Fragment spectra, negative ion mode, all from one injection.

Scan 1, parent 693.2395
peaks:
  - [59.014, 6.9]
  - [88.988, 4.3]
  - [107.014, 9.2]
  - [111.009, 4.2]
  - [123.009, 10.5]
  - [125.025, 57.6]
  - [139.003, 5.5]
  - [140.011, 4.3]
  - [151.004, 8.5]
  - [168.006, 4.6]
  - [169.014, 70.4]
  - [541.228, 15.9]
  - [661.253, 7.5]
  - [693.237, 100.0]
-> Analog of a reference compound (CCCCC(OC1OC(COC(=O)c2cc(O)c(O)c(O)c2)C(OC(=O)c2cc(O)c(O)c(O)c2)C(O)C1O)C(C)CC(=O)O); mass difference +54.0470, +C4H6. Ion C33H41O16-, neutral C33H42O16. The scaffold is a hypothesis. Energy setting: 27.5.
Peak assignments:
- 59.014 = C2H3O2-
- 125.025 = C6H5O3-
- 169.014 = C7H5O5-
- 541.228 = C26H37O12- (loss of C7H4O4)
- 693.237 = precursor

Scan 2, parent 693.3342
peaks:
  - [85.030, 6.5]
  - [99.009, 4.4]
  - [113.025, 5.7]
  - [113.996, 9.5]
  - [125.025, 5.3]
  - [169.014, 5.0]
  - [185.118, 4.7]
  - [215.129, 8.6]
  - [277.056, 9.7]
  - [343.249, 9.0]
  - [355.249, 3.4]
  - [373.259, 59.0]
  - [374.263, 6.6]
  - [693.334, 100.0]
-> Best ion formula, uncertain: C32H53O16-. Confidence 0.63. Energy setting: 27.5.
Peak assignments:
- 85.030 = C4H5O2-
- 99.009 = C4H3O3-
- 113.025 = C5H5O3-
- 113.996 = C4H2O4-•
- 125.025 = C6H5O3-
- 169.014 = C7H5O5-
- 185.118 = C10H17O3-
- 215.129 = C11H19O4-
- 277.056 = C10H13O9-
- 343.249 = C19H35O5-
- 355.249 = C20H35O5-
- 373.259 = C20H37O6-
- 693.334 = precursor

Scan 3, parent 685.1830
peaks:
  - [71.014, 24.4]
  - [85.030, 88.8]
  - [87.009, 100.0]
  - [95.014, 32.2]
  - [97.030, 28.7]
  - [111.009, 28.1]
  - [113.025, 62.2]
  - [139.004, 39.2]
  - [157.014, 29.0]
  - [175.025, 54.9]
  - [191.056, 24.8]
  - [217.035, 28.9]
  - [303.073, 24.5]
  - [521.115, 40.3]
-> C26H37O21-; most likely C26H38O21 as [M-H]-. No structure assigned. Likely class: Organooxygen compounds. Confidence 0.95. Energy setting: 27.5.
Peak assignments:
- 71.014 = C3H3O2-
- 85.030 = C4H5O2-
- 87.009 = C3H3O3-
- 95.014 = C5H3O2-
- 97.030 = C5H5O2-
- 111.009 = C5H3O3-
- 113.025 = C5H5O3-
- 157.014 = C6H5O5-
- 175.025 = C6H7O6-
- 191.056 = C7H11O6-
- 217.035 = C8H9O7-
- 303.073 = C12H15O9-
- 521.115 = C20H25O16- (loss of C6H12O5)

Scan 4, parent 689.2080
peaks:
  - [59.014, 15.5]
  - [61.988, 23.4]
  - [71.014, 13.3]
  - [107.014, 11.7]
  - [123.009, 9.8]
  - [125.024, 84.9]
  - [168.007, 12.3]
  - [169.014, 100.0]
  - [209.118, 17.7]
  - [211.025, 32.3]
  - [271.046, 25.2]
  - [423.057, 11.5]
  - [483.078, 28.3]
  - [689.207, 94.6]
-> Ion formula C33H37O16-; adduct and structure open. Confidence 0.98. Energy setting: 27.5.
Peak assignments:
- 59.014 = C2H3O2-
- 71.014 = C3H3O2-
- 125.024 = C6H5O3-
- 168.007 = C7H4O5-•
- 169.014 = C7H5O5-
- 209.118 = C12H17O3-
- 211.025 = C9H7O6-
- 271.046 = C11H11O8-
- 423.057 = C18H15O12-
- 483.078 = C20H19O14-
- 689.207 = precursor

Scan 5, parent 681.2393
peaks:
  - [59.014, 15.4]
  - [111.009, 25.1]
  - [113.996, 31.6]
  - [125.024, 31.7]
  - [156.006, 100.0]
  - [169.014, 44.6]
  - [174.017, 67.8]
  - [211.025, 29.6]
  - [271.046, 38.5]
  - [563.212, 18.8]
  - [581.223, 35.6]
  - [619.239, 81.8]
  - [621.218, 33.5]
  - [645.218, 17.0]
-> Ion formula C32H41O16-; adduct and structure open. Confidence 0.96. Energy setting: 27.5.
Peak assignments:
- 59.014 = C2H3O2-
- 111.009 = C5H3O3-
- 113.996 = C4H2O4-•
- 125.024 = C6H5O3-
- 156.006 = C6H4O5-•
- 169.014 = C7H5O5-
- 174.017 = C6H6O6-•
- 211.025 = C9H7O6-
- 271.046 = C11H11O8-
- 619.239 = C31H39O13- (loss of CH2O3)
- 621.218 = C30H37O14- (loss of C2H4O2)
- 645.218 = C32H37O14- (loss of 2 H2O)

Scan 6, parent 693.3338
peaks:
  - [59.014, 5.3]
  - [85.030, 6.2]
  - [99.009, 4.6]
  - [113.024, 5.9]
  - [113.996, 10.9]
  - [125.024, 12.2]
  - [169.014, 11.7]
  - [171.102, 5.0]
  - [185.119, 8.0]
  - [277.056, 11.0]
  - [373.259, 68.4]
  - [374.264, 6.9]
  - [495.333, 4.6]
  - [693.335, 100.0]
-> Best ion formula, uncertain: C32H53O16-. Confidence 0.63. Energy setting: 27.5.
Peak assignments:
- 59.014 = C2H3O2-
- 85.030 = C4H5O2-
- 99.009 = C4H3O3-
- 113.024 = C5H5O3-
- 113.996 = C4H2O4-•
- 125.024 = C6H5O3-
- 169.014 = C7H5O5-
- 171.102 = C9H15O3-
- 185.119 = C10H17O3-
- 277.056 = C10H13O9-
- 373.259 = C20H37O6-
- 495.333 = C28H47O7- (loss of C4H6O9)
- 693.335 = precursor

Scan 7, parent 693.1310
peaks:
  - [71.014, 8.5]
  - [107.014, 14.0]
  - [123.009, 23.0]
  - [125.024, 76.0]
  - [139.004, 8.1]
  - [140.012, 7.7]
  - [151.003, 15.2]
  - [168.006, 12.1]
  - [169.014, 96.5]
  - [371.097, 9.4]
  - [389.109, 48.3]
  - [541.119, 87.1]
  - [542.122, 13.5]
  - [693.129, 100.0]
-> C30H29O19-; most likely C30H30O19 as [M-H]-. No structure assigned. Confidence 0.99. Energy setting: 27.5.
Peak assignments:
- 71.014 = C3H3O2-
- 125.024 = C6H5O3-
- 168.006 = C7H4O5-•
- 169.014 = C7H5O5-
- 389.109 = C16H21O11-
- 541.119 = C23H25O15- (loss of C7H4O4)
- 693.129 = precursor

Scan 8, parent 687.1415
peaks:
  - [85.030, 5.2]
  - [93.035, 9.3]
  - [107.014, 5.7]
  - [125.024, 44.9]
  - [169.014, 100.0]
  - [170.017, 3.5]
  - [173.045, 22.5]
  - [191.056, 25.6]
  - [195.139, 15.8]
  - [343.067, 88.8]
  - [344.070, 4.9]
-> Ion formula C28H31O20-; adduct and structure open. Likely class: Organooxygen compounds. Confidence 0.99. Energy setting: 27.5.
Peak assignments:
- 85.030 = C4H5O2-
- 93.035 = C6H5O-
- 125.024 = C6H5O3-
- 169.014 = C7H5O5-
- 173.045 = C7H9O5-
- 191.056 = C7H11O6-
- 195.139 = C12H19O2-
- 343.067 = C14H15O10-

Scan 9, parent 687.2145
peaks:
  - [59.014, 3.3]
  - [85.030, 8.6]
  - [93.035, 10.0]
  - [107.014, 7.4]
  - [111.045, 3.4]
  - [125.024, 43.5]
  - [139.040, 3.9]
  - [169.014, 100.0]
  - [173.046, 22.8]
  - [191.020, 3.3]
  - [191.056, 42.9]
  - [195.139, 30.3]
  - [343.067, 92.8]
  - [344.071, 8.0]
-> C30H39O18-; most likely C30H40O18 as [M-H]-. No structure assigned. Confidence 0.81. Energy setting: 27.5.
Peak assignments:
- 85.030 = C4H5O2-
- 93.035 = C6H5O-
- 125.024 = C6H5O3-
- 169.014 = C7H5O5-
- 173.046 = C7H9O5-
- 191.056 = C7H11O6-
- 195.139 = C12H19O2-
- 343.067 = C14H15O10-

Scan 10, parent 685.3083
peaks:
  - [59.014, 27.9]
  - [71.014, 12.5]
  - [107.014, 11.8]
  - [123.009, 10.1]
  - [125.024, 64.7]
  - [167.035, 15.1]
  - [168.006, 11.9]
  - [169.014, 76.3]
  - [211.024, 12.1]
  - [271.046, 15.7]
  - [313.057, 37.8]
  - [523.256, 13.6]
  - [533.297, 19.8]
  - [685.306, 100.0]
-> Best ion formula, uncertain: C33H49O15-. Confidence 0.83. Energy setting: 27.5.
Peak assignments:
- 59.014 = C2H3O2-
- 71.014 = C3H3O2-
- 125.024 = C6H5O3-
- 167.035 = C8H7O4-
- 168.006 = C7H4O5-•
- 169.014 = C7H5O5-
- 211.024 = C9H7O6-
- 271.046 = C11H11O8-
- 313.057 = C13H13O9-
- 523.256 = C27H39O10- (loss of C6H10O5)
- 533.297 = C26H45O11- (loss of C7H4O4)
- 685.306 = precursor

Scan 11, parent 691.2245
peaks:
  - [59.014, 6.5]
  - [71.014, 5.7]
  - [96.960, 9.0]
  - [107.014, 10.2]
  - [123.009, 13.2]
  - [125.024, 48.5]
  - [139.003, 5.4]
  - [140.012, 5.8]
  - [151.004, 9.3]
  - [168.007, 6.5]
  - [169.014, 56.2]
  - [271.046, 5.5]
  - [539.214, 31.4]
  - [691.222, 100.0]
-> C33H39O16-; most likely C33H40O16 as [M-H]-. No structure assigned. Confidence 0.95. Energy setting: 27.5.
Peak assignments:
- 59.014 = C2H3O2-
- 71.014 = C3H3O2-
- 125.024 = C6H5O3-
- 140.012 = C6H4O4-•
- 168.007 = C7H4O5-•
- 169.014 = C7H5O5-
- 271.046 = C11H11O8-
- 539.214 = C26H35O12- (loss of C7H4O4)
- 691.222 = precursor

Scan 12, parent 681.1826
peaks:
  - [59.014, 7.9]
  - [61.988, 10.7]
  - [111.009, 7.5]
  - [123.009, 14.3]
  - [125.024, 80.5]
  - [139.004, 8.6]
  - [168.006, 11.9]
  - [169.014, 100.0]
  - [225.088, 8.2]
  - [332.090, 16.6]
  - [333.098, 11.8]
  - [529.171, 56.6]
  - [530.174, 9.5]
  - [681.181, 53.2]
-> Ion formula C34H33O15-; adduct and structure open. Confidence 0.99. Energy setting: 27.5.
Peak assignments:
- 59.014 = C2H3O2-
- 111.009 = C5H3O3-
- 125.024 = C6H5O3-
- 168.006 = C7H4O5-•
- 169.014 = C7H5O5-
- 332.090 = C17H16O7-•
- 333.098 = C17H17O7-
- 529.171 = C27H29O11- (loss of C7H4O4)
- 681.181 = precursor

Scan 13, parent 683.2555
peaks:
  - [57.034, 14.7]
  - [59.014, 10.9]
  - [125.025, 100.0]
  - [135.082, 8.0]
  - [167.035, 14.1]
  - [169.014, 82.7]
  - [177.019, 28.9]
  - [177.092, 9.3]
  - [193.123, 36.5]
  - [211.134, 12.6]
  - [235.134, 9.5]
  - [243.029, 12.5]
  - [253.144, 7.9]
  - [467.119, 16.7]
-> Ion formula C32H43O16-; adduct and structure open. Confidence 0.92. Energy setting: 27.5.
Peak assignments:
- 57.034 = C3H5O-
- 59.014 = C2H3O2-
- 125.025 = C6H5O3-
- 135.082 = C9H11O-
- 167.035 = C8H7O4-
- 169.014 = C7H5O5-
- 177.019 = C9H5O4-
- 177.092 = C11H13O2-
- 193.123 = C12H17O2-
- 211.134 = C12H19O3-
- 235.134 = C14H19O3-
- 243.029 = C13H7O5-
- 253.144 = C14H21O4-
- 467.119 = C21H23O12-

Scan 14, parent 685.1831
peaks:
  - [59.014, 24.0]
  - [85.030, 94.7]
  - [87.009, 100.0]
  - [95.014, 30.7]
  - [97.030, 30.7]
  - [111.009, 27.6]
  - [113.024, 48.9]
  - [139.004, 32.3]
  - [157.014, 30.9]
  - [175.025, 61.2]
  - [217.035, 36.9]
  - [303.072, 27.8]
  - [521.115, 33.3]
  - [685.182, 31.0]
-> C26H37O21-; most likely C26H38O21 as [M-H]-. No structure assigned. Likely class: Organooxygen compounds. Confidence 0.95. Energy setting: 27.5.
Peak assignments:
- 59.014 = C2H3O2-
- 85.030 = C4H5O2-
- 87.009 = C3H3O3-
- 95.014 = C5H3O2-
- 97.030 = C5H5O2-
- 111.009 = C5H3O3-
- 113.024 = C5H5O3-
- 157.014 = C6H5O5-
- 175.025 = C6H7O6-
- 217.035 = C8H9O7-
- 303.072 = C12H15O9-
- 521.115 = C20H25O16- (loss of C6H12O5)
- 685.182 = precursor

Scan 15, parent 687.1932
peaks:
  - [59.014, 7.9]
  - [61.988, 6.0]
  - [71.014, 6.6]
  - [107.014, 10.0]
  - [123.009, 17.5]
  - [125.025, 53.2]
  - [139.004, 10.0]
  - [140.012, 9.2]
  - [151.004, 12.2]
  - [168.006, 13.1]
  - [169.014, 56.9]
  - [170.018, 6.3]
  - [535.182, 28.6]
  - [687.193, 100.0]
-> Ion formula C33H35O16-; adduct and structure open. Confidence 0.92. Energy setting: 27.5.
Peak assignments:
- 59.014 = C2H3O2-
- 71.014 = C3H3O2-
- 125.025 = C6H5O3-
- 140.012 = C6H4O4-•
- 168.006 = C7H4O5-•
- 169.014 = C7H5O5-
- 535.182 = C26H31O12- (loss of C7H4O4)
- 687.193 = precursor

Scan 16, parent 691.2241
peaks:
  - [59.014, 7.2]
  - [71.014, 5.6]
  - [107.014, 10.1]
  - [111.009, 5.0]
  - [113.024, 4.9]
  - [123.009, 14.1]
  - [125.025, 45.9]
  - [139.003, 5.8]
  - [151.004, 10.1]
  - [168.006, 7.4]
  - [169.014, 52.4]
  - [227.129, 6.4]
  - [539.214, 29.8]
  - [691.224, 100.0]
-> C33H39O16-; most likely C33H40O16 as [M-H]-. No structure assigned. Confidence 0.95. Energy setting: 27.5.
Peak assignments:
- 59.014 = C2H3O2-
- 71.014 = C3H3O2-
- 111.009 = C5H3O3-
- 113.024 = C5H5O3-
- 125.025 = C6H5O3-
- 168.006 = C7H4O5-•
- 169.014 = C7H5O5-
- 227.129 = C12H19O4-
- 539.214 = C26H35O12- (loss of C7H4O4)
- 691.224 = precursor

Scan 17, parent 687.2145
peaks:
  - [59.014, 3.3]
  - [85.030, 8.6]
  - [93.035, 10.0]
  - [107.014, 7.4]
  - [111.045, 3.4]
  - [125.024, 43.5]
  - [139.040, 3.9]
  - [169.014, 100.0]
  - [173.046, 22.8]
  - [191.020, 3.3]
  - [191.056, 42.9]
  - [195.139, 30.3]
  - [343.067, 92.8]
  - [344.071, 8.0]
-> C30H39O18-; most likely C30H40O18 as [M-H]-. No structure assigned. Confidence 0.81. Energy setting: 27.5.
Peak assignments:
- 85.030 = C4H5O2-
- 93.035 = C6H5O-
- 125.024 = C6H5O3-
- 169.014 = C7H5O5-
- 173.046 = C7H9O5-
- 191.056 = C7H11O6-
- 195.139 = C12H19O2-
- 343.067 = C14H15O10-

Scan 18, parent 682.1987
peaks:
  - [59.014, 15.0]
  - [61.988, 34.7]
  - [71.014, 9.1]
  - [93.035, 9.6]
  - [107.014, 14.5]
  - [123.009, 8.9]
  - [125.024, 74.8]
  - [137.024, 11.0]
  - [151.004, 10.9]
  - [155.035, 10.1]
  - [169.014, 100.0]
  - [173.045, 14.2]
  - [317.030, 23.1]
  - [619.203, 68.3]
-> Precursor ion composition C30H36NO17-; no structure assigned. Energy setting: 27.5.
Peak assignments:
- 59.014 = C2H3O2-
- 71.014 = C3H3O2-
- 93.035 = C6H5O-
- 125.024 = C6H5O3-
- 137.024 = C7H5O3-
- 155.035 = C7H7O4-
- 169.014 = C7H5O5-
- 173.045 = C7H9O5-
- 317.030 = C15H9O8-

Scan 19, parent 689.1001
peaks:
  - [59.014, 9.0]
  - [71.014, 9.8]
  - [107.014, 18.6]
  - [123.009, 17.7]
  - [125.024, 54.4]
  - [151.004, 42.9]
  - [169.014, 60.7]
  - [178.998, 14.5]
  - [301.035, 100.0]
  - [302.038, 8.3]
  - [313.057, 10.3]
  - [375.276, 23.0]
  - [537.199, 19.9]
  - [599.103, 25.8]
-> C30H25O19-; most likely C30H26O19 as [M-H]-. No structure assigned. Confidence 0.84. Energy setting: 27.5.
Peak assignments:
- 59.014 = C2H3O2-
- 71.014 = C3H3O2-
- 125.024 = C6H5O3-
- 169.014 = C7H5O5-
- 301.035 = C15H9O7-
- 313.057 = C13H13O9-
- 599.103 = C28H23O15- (loss of C2H2O4)

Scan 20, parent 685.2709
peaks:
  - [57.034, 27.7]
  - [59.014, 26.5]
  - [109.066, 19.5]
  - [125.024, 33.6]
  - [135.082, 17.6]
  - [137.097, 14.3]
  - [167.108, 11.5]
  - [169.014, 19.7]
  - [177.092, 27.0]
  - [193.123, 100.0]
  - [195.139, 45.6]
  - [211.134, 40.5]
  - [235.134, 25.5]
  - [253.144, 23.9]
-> Formula only (level 4): C32H46O16, [M-H]-. Energy setting: 27.5.
Peak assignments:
- 57.034 = C3H5O-
- 59.014 = C2H3O2-
- 109.066 = C7H9O-
- 125.024 = C6H5O3-
- 135.082 = C9H11O-
- 137.097 = C9H13O-
- 167.108 = C10H15O2-
- 169.014 = C7H5O5-
- 177.092 = C11H13O2-
- 193.123 = C12H17O2-
- 195.139 = C12H19O2-
- 211.134 = C12H19O3-
- 235.134 = C14H19O3-
- 253.144 = C14H21O4-

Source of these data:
Species named by the depositors: Calliandra haematocephala
Acquired on: Q Exactive
Title: Reference metabolome of Calliandra haematocephala, several tissues, redundant spectra removed
